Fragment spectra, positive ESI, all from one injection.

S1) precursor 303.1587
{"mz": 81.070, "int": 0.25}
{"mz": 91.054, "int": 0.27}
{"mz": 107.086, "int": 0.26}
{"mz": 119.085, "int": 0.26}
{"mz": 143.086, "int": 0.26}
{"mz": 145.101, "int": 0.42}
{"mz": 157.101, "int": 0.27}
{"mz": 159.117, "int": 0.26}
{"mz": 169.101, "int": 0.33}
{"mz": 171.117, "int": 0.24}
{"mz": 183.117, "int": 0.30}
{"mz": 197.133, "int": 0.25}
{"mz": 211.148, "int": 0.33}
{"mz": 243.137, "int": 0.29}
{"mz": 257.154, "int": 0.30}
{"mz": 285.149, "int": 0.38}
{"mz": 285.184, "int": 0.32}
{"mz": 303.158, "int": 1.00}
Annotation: Ion formula C18H23O4+; adduct and structure open. (p = 0.96). Retention 7.9 min.
Annotated peaks: m/z 81.070 C6H9+; m/z 91.054 C7H7+; m/z 107.086 C8H11+; m/z 119.085 C9H11+; m/z 143.086 C11H11+; m/z 157.101 C12H13+; m/z 159.117 C12H15+; m/z 169.101 C13H13+; m/z 171.117 C13H15+; m/z 183.117 C14H15+; m/z 197.133 C15H17+; m/z 211.148 C16H19+ (C2H4O4 lost); m/z 243.137 C16H19O2+ (C2H4O2 lost); m/z 257.154 C17H21O2+ (CH2O2 lost); m/z 285.149 C18H21O3+ (H2O lost); m/z 303.158 C18H23O4+ (precursor)

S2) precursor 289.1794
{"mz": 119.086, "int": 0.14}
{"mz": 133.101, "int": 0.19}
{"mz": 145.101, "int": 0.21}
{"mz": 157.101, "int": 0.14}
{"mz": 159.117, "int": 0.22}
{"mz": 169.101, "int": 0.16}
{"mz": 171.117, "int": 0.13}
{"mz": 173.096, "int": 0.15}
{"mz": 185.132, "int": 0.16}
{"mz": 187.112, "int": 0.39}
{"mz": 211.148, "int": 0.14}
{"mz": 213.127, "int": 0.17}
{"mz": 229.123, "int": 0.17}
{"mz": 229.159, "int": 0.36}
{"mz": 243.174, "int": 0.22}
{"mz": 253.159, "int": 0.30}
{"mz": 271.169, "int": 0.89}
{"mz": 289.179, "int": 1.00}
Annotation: Ion formula C18H25O3+; adduct and structure open. (p = 1.00). Retention 7.8 min.
Annotated peaks: m/z 119.086 C9H11+; m/z 157.101 C12H13+; m/z 159.117 C12H15+; m/z 169.101 C13H13+; m/z 171.117 C13H15+; m/z 173.096 C12H13O+; m/z 185.132 C14H17+; m/z 187.112 C13H15O+; m/z 211.148 C16H19+ (C2H6O3 lost); m/z 213.127 C15H17O+ (C3H8O2 lost); m/z 229.123 C15H17O2+ (C3H8O lost); m/z 229.159 C16H21O+ (C2H4O2 lost); m/z 243.174 C17H23O+ (CH2O2 lost); m/z 253.159 C18H21O+ (2 H2O lost); m/z 271.169 C18H23O2+ (H2O lost); m/z 289.179 C18H25O3+ (precursor)

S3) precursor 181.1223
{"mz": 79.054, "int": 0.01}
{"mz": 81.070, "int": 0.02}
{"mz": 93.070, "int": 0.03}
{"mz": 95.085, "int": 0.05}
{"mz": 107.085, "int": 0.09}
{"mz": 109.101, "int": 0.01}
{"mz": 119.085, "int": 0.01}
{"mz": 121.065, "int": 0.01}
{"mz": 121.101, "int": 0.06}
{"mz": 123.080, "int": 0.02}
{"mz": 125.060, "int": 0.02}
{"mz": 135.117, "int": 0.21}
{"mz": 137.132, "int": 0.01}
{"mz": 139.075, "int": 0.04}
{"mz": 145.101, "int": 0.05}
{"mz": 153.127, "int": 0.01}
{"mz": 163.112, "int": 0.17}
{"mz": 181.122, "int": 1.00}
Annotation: Putatively Dihydroactinidiolide (C11H16O2, [M+H]+): CC1(C)CCCC2(C)OC(=O)C=C12. Retention 7.9 min.
Annotated peaks: m/z 81.070 C6H9+; m/z 93.070 C7H9+ (C4H8O2 lost); m/z 95.085 C7H11+ (C4H6O2 lost); m/z 107.085 C8H11+ (C3H6O2 lost); m/z 109.101 C8H13+ (C3H4O2 lost); m/z 119.085 C9H11+ (C2H6O2 lost); m/z 123.080 C8H11O+ (C3H6O lost); m/z 125.060 C7H9O2+ (C4H8 lost); m/z 135.117 C10H15+ (CH2O2 lost); m/z 137.132 C10H17+ (CO2 lost); m/z 139.075 C8H11O2+ (C3H6 lost); m/z 153.127 C10H17O+ (CO lost); m/z 163.112 C11H15O+ (H2O lost); m/z 181.122 C11H17O2+ (precursor)

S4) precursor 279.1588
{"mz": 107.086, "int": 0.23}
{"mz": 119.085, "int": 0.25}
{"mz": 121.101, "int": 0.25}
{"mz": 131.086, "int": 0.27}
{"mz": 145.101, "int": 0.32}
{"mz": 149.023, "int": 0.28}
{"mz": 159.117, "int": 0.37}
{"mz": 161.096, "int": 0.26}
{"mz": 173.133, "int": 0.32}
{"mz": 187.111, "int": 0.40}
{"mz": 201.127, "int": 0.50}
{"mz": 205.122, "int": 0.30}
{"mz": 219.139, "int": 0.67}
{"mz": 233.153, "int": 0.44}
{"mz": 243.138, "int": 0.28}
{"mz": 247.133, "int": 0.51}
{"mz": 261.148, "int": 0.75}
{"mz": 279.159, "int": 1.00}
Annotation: Ion formula C16H23O4+; adduct and structure open. (p = 1.00). Retention 7.8 min.
Annotated peaks: m/z 107.086 C8H11+; m/z 119.085 C9H11+; m/z 131.086 C10H11+; m/z 149.023 C8H5O3+; m/z 159.117 C12H15+; m/z 161.096 C11H13O+; m/z 173.133 C13H17+; m/z 187.111 C13H15O+ (C3H8O3 lost); m/z 201.127 C14H17O+ (C2H6O3 lost); m/z 205.122 C13H17O2+ (C3H6O2 lost); m/z 219.139 C14H19O2+ (C2H4O2 lost); m/z 233.153 C15H21O2+ (CH2O2 lost); m/z 243.138 C16H19O2+ (2 H2O lost); m/z 247.133 C15H19O3+ (CH4O lost); m/z 261.148 C16H21O3+ (H2O lost); m/z 279.159 C16H23O4+ (precursor)

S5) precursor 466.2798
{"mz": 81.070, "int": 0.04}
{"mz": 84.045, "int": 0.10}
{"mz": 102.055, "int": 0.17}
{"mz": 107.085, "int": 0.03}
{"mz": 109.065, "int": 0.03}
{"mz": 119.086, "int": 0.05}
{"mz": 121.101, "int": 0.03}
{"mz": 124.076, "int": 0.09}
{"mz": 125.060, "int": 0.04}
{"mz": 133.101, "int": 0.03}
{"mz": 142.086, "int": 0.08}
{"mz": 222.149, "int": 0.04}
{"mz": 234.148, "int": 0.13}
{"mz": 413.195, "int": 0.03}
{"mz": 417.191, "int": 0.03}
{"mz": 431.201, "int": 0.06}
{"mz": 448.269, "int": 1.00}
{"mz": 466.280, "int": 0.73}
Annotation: Ion formula C25H40NO7+; adduct and structure open. (p = 1.00). Retention 7.8 min.
Annotated peaks: m/z 81.070 C6H9+; m/z 84.045 C4H6NO+; m/z 102.055 C4H8NO2+; m/z 119.086 C9H11+; m/z 124.076 C7H10NO+; m/z 142.086 C7H12NO2+; m/z 222.149 C13H20NO2+; m/z 234.148 C14H20NO2+; m/z 448.269 C25H38NO6+ (H2O lost); m/z 466.280 C25H40NO7+ (precursor)

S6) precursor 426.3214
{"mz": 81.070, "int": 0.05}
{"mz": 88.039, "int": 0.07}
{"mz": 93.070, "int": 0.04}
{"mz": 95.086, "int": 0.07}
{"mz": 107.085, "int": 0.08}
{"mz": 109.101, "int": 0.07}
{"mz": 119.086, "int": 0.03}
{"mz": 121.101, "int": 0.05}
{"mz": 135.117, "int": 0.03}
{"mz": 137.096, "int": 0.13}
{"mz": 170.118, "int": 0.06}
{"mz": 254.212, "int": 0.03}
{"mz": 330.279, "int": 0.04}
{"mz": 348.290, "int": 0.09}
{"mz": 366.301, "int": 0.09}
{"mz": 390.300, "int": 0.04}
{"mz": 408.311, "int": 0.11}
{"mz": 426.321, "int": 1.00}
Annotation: Ion formula C24H44NO5+; adduct and structure open. (p = 1.00). Retention 7.8 min.
Annotated peaks: m/z 81.070 C6H9+; m/z 88.039 C3H6NO2+; m/z 93.070 C7H9+; m/z 95.086 C7H11+; m/z 107.085 C8H11+; m/z 109.101 C8H13+; m/z 119.086 C9H11+; m/z 135.117 C10H15+; m/z 137.096 C9H13O+; m/z 170.118 C9H16NO2+; m/z 254.212 C15H28NO2+; m/z 330.279 C22H36NO+ (C2H8O4 lost); m/z 348.290 C22H38NO2+ (C2H6O3 lost); m/z 366.301 C22H40NO3+ (C2H4O2 lost); m/z 390.300 C24H40NO3+ (2 H2O lost); m/z 408.311 C24H42NO4+ (H2O lost); m/z 426.321 C24H44NO5+ (precursor)

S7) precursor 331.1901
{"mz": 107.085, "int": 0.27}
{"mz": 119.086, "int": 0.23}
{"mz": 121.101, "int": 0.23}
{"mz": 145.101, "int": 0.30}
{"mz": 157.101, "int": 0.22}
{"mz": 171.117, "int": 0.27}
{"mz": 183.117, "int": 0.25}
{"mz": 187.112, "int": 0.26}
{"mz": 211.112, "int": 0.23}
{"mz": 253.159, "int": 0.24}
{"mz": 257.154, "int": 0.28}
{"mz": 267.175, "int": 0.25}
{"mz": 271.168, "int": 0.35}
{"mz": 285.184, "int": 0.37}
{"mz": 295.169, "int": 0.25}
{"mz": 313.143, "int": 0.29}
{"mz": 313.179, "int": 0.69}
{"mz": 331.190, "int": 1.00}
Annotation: Ion formula C20H27O4+; adduct and structure open. (p = 1.00). Retention 7.8 min.
Annotated peaks: m/z 107.085 C8H11+; m/z 119.086 C9H11+; m/z 157.101 C12H13+; m/z 171.117 C13H15+; m/z 183.117 C14H15+; m/z 187.112 C13H15O+; m/z 211.112 C15H15O+; m/z 253.159 C18H21O+ (C2H6O3 lost); m/z 257.154 C17H21O2+ (C3H6O2 lost); m/z 267.175 C19H23O+ (CH2O2 + H2O lost); m/z 271.168 C18H23O2+ (C2H4O2 lost); m/z 285.184 C19H25O2+ (CH2O2 lost); m/z 295.169 C20H23O2+ (2 H2O lost); m/z 313.179 C20H25O3+ (H2O lost); m/z 331.190 C20H27O4+ (precursor)

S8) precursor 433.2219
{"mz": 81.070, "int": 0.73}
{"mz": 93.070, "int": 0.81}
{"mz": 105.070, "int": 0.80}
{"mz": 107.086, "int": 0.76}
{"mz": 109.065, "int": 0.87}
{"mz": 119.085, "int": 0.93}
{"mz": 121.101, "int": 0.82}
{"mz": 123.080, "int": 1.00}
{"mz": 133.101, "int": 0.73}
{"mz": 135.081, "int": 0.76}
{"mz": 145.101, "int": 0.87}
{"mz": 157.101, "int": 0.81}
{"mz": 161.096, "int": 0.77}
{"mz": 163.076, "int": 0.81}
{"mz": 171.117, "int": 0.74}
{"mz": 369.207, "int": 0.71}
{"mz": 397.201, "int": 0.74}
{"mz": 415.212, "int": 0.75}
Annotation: Likely formula C24H32O7 ([M+H]+, ion C24H33O7+). (p = 0.83). Retention 7.7 min.
Annotated peaks: m/z 81.070 C6H9+; m/z 93.070 C7H9+; m/z 105.070 C8H9+; m/z 107.086 C8H11+; m/z 109.065 C7H9O+; m/z 119.085 C9H11+; m/z 123.080 C8H11O+; m/z 157.101 C12H13+; m/z 161.096 C11H13O+; m/z 163.076 C10H11O2+; m/z 171.117 C13H15+; m/z 369.207 C23H29O4+ (CH2O2 + H2O lost); m/z 397.201 C24H29O5+ (2 H2O lost); m/z 415.212 C24H31O6+ (H2O lost)

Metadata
Source given for the study: environmental samples
Acquired on: Q Exactive
Material: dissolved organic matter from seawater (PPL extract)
Extract: solid phase extraction (PPL), methanol
Method: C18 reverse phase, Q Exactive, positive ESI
Data set: Lab ETNP 2017 and 2018
MassIVE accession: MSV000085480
